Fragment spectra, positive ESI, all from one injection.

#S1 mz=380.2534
79.0557 : 3 "C6H7+"
82.0663 : 12 "C5H8N+"
93.0706 : 3 "C7H9+"
96.0807 : 3 "C6H10N+"
262.2520 : 11
264.2682 : 100
362.2456 : 3 "C18H37NO4P+ (H2O lost)"
-> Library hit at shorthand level: SPBP 18:1;O2 | C18H38NO5P | [M+H]+. The places of the oxygens and of any double bond are not determined. Compound class: sphingoid base phosphate. RT = 461 s

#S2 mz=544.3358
60.0844 : 3
86.0979 : 8 "C5H12N+"
104.1076 : 29 "C5H14NO+"
125.0003 : 14 "C2H6O4P+"
166.0634 : 8 "C5H13NO3P+"
184.0728 : 100 "C5H15NO4P+"
258.1109 : 4
526.3278 : 31 "C28H49NO6P+ (H2O lost)"
542.6310 : 2
544.3381 : 25 "precursor"
-> lysophosphatidylcholine; LPC 20:4; C28H50NO7P; [M+H]+. RT = 462 s

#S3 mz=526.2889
62.0625 : 4
79.0559 : 2
91.0553 : 3
93.0704 : 3
117.0693 : 2
119.0856 : 3
129.0693 : 3
131.0850 : 5 "C10H11+"
133.1011 : 3
143.0836 : 2
145.1002 : 3
155.0862 : 2
159.1163 : 3
171.1160 : 3
198.0527 : 3
216.0618 : 2
293.2250 : 3
311.2377 : 4
354.2763 : 13
385.2726 : 100
508.2811 : 35 "C27H43NO6P+ (H2O lost)"
526.2964 : 83 "precursor"
-> Fragments are those of a lysophosphatidylethanolamine. Mass fits LPE 22:6, C27H44NO7P, as [M+H]+. The chain is known only by its carbons and double bonds. RT = 461 s

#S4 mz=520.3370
60.0838 : 2
86.0976 : 9 "C5H12N+"
125.0000 : 18 "C2H6O4P+"
166.0627 : 4 "C5H13NO3P+"
184.0728 : 100 "C5H15NO4P+"
184.9565 : 3
185.0764 : 3
185.1639 : 3
502.3310 : 13 "C26H49NO6P+ (H2O lost)"
520.3391 : 16 "precursor"
-> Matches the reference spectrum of LPC 18:2: C26H50NO7P, ion [M+H]+. Class: lysophosphatidylcholine. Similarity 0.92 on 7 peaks. RT = 460 s

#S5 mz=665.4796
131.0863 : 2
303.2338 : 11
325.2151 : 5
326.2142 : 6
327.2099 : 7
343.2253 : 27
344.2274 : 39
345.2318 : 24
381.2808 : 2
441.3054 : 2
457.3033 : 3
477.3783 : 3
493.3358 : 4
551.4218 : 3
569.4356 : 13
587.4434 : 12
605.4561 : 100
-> Not annotated. RT = 451 s

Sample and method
Species: Homo sapiens
Mass spectrometer: Q-Tof Premier
Study design: Serum metabolomics of human samples analysed by LC-MS on a Q-Tof Premier.
Method: Q-Tof Premier
Material: serum
Project: serum metabolomics
